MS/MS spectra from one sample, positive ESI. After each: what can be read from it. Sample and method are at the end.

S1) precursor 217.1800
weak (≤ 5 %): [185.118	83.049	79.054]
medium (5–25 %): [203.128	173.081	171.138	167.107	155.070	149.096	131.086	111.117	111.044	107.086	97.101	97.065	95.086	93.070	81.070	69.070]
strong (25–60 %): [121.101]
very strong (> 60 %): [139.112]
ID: Ion C12H25O3+, likely [M+H]+ of C12H24O3; structure open. tR 997 s.
Fragment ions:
69.070 = C5H9+
81.070 = C6H9+
93.070 = C7H9+
95.086 = C7H11+
97.065 = C6H9O+
97.101 = C7H13+
107.086 = C8H11+
111.117 = C8H15+
139.112 = C9H15O+ loss of C3H10O2
171.138 = C10H19O2+ loss of C2H6O

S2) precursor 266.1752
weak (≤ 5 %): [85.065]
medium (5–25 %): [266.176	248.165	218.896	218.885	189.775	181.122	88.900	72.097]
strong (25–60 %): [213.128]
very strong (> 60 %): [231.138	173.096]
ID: The ion is C15H24NO3+. tR 994 s.
Fragment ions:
85.065 = C5H9O+
173.096 = C12H13O+ loss of C3H11NO2
181.122 = C11H17O2+ loss of C4H7NO
213.128 = C15H17O+ loss of 2 H2O + NH3
231.138 = C15H19O2+ loss of H2O + NH3
248.165 = C15H22NO2+ loss of H2O
266.176 = precursor

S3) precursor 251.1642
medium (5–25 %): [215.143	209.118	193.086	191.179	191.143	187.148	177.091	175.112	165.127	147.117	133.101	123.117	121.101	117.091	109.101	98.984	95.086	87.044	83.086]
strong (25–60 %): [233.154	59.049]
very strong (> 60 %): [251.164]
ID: The ion is C15H23O3+. tR 976 s.
Fragment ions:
59.049 = C3H7O+
83.086 = C6H11+
87.044 = C4H7O2+
95.086 = C7H11+
109.101 = C8H13+
117.091 = C6H13O2+
123.117 = C9H15+
133.101 = C10H13+
147.117 = C11H15+
165.127 = C11H17O+ loss of C4H6O2
175.112 = C12H15O+ loss of C3H8O2
177.091 = C11H13O2+ loss of C4H10O
187.148 = C14H19+ loss of CH2O2 + H2O
191.143 = C13H19O+ loss of C2H4O2
193.086 = C11H13O3+ loss of C4H10
209.118 = C12H17O3+ loss of C3H6
215.143 = C15H19O+ loss of 2 H2O
233.154 = C15H21O2+ loss of H2O
251.164 = precursor

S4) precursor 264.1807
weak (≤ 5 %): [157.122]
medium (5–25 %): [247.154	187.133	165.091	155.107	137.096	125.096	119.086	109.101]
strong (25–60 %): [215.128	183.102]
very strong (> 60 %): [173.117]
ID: Ion C12H26NO5+, likely [M+NH4]+ of C12H22O5; structure open. tR 973 s.
Fragment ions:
109.101 = C8H13+
119.086 = C9H11+
125.096 = C8H13O+
137.096 = C9H13O+
155.107 = C9H15O2+
165.091 = C10H13O2+ loss of C2H13NO3
173.117 = C9H17O3+ loss of C3H9NO2
183.102 = C10H15O3+ loss of C2H11NO2
187.133 = C10H19O3+ loss of C2H7NO2
215.128 = C11H19O4+ loss of CH7NO
247.154 = C12H23O5+ loss of NH3
Ranked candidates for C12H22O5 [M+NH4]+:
dimethyl 2-hydroxydecanedioate, COC(=O)CCCCCCCC(O)C(=O)OC: 45%
dimethyl 2-methoxynonanedioate, COC(=O)CCCCCCC(OC)C(=O)OC: 4%
none of these: 51%

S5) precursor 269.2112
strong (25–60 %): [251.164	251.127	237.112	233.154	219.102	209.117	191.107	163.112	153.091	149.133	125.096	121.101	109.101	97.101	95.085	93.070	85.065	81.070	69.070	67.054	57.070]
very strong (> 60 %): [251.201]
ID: The ion is C16H29O3+. tR 972 s.
Fragment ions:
57.070 = C4H9+
67.054 = C5H7+
69.070 = C5H9+
81.070 = C6H9+
85.065 = C5H9O+
93.070 = C7H9+
95.085 = C7H11+
97.101 = C7H13+
109.101 = C8H13+
125.096 = C8H13O+
149.133 = C11H17+
153.091 = C9H13O2+
251.201 = C16H27O2+ loss of H2O

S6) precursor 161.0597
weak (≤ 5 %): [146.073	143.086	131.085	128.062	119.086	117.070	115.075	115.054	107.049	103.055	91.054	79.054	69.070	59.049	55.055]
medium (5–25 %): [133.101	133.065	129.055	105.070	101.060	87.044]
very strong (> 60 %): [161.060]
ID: The ion is C10H9O2+. tR 1000 s.
Fragment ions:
91.054 = C7H7+ loss of C3H2O2
105.070 = C8H9+ loss of C2O2
117.070 = C9H9+ loss of CO2
133.065 = C9H9O+ loss of CO
161.060 = precursor

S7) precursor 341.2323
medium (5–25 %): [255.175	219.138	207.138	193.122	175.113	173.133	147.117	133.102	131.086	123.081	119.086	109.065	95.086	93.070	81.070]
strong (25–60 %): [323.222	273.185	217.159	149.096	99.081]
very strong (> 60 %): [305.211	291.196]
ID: The ion is C19H33O5+. tR 1004 s.
Fragment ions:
81.070 = C6H9+
93.070 = C7H9+
95.086 = C7H11+
99.081 = C6H11O+
109.065 = C7H9O+
119.086 = C9H11+
123.081 = C8H11O+
131.086 = C10H11+
133.102 = C10H13+
147.117 = C11H15+
149.096 = C10H13O+
173.133 = C13H17+
175.113 = C12H15O+
193.122 = C12H17O2+
207.138 = C13H19O2+
255.175 = C18H23O+ loss of CH10O4
273.185 = C18H25O2+ loss of CH8O3
291.196 = C18H27O3+ loss of CH6O2
305.211 = C19H29O3+ loss of 2 H2O
323.222 = C19H31O4+ loss of H2O

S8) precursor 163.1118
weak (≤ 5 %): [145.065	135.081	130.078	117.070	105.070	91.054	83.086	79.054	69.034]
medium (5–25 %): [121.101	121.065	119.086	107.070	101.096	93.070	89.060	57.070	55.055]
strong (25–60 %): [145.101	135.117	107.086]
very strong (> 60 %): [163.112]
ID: The ion is C11H15O+. tR 987 s.
Fragment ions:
55.055 = C4H7+
57.070 = C4H9+
69.034 = C4H5O+ loss of C7H10
79.054 = C6H7+ loss of C5H8O
83.086 = C6H11+ loss of C5H4O
91.054 = C7H7+ loss of C4H8O
93.070 = C7H9+ loss of C4H6O
105.070 = C8H9+ loss of C3H6O
107.086 = C8H11+ loss of C3H4O
117.070 = C9H9+ loss of C2H6O
119.086 = C9H11+ loss of C2H4O
121.065 = C8H9O+ loss of C3H6
135.081 = C9H11O+ loss of C2H4
135.117 = C10H15+ loss of CO
145.101 = C11H13+ loss of H2O
163.112 = precursor

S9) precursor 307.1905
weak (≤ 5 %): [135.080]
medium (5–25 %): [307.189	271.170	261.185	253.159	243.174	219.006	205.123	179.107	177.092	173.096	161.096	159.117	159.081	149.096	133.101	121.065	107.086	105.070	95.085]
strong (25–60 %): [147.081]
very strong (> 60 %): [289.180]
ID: The ion is C18H27O4+. tR 1005 s.
Fragment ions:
95.085 = C7H11+
105.070 = C8H9+
107.086 = C8H11+
121.065 = C8H9O+
133.101 = C10H13+
135.080 = C9H11O+
147.081 = C10H11O+
149.096 = C10H13O+
159.081 = C11H11O+
159.117 = C12H15+
161.096 = C11H13O+
173.096 = C12H13O+
177.092 = C11H13O2+
179.107 = C11H15O2+
205.123 = C13H17O2+
243.174 = C17H23O+ loss of CH2O2 + H2O
253.159 = C18H21O+ loss of 3 H2O
261.185 = C17H25O2+ loss of CH2O2
271.170 = C18H23O2+ loss of 2 H2O
289.180 = C18H25O3+ loss of H2O
307.189 = precursor

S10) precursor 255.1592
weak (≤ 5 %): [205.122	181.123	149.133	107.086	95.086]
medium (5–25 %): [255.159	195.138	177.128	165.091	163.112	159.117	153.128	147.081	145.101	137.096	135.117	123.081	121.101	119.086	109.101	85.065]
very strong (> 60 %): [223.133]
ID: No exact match. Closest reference: Methyl jasmonate, CCC=CCC1C(=O)CCC1CC(=O)OC ([M+H]+ 225.1485), shifted by +30.0106 (+CH2O). 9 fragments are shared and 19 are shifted. Ion C14H23O4+, neutral C14H22O4. The link is tentative. tR 981 s.
Fragment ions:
85.065 = C5H9O+
95.086 = C7H11+
107.086 = C8H11+
109.101 = C8H13+
119.086 = C9H11+
123.081 = C8H11O+
137.096 = C9H13O+
149.133 = C11H17+
153.128 = C10H17O+
163.112 = C11H15O+ loss of C3H8O3
165.091 = C10H13O2+ loss of C4H10O2
177.128 = C12H17O+ loss of C2H6O3
181.123 = C11H17O2+ loss of C3H6O2
195.138 = C12H19O2+ loss of C2H4O2
205.122 = C13H17O2+ loss of CH6O2
223.133 = C13H19O3+ loss of CH4O
255.159 = precursor

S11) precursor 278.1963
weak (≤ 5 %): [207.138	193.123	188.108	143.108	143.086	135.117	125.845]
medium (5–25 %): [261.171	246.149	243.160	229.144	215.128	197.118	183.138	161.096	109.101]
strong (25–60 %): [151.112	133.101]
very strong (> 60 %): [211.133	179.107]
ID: Ion C13H28NO5+, likely [M+NH4]+ of C13H24O5; structure open. tR 1002 s.
Fragment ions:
109.101 = C8H13+
133.101 = C10H13+
135.117 = C10H15+
143.086 = C11H11+
151.112 = C10H15O+
161.096 = C11H13O+
179.107 = C11H15O2+ loss of C2H13NO3
183.138 = C11H19O2+ loss of C2H9NO3
197.118 = C11H17O3+ loss of C2H11NO2
211.133 = C12H19O3+ loss of CH9NO2
215.128 = C11H19O4+ loss of C2H9NO
229.144 = C12H21O4+ loss of CH7NO
243.160 = C13H23O4+ loss of H2O + NH3
261.171 = C13H25O5+ loss of NH3

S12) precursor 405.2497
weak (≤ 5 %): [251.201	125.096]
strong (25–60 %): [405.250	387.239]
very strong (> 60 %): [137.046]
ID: Ion C21H33N4O4+, likely [M+H]+ of C21H32N4O4; structure open. tR 989 s.
Fragment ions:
137.046 = C5H5N4O+
387.239 = C21H31N4O3+ loss of H2O
405.250 = precursor
Ranked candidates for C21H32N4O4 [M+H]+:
O=C(O)CCCCCCCCCCCCCCC(=O)n1cnc2c(=O)[nH]cnc21 (in silico): 7%
CCCCCCC(C(=O)CCCCCCCC(=O)O)n1cnc2c(=O)[nH]cnc21 (in silico): 3%
none of these: 90%

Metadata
Listed for the study as a whole: Synechococcus, environmental samples
MS platform: Q Exactive HF
Preparation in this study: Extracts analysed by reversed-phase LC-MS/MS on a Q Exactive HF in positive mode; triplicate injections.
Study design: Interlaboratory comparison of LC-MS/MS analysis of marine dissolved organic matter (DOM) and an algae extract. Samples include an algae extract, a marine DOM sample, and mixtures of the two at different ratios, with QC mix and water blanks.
Method: positive mode LC-MS/MS, Q Exactive HF
Material: algae extract
Study: DOM Interlab-LCMS 2021 - Lab24
Keywords: InterLab Study, DOM
Repository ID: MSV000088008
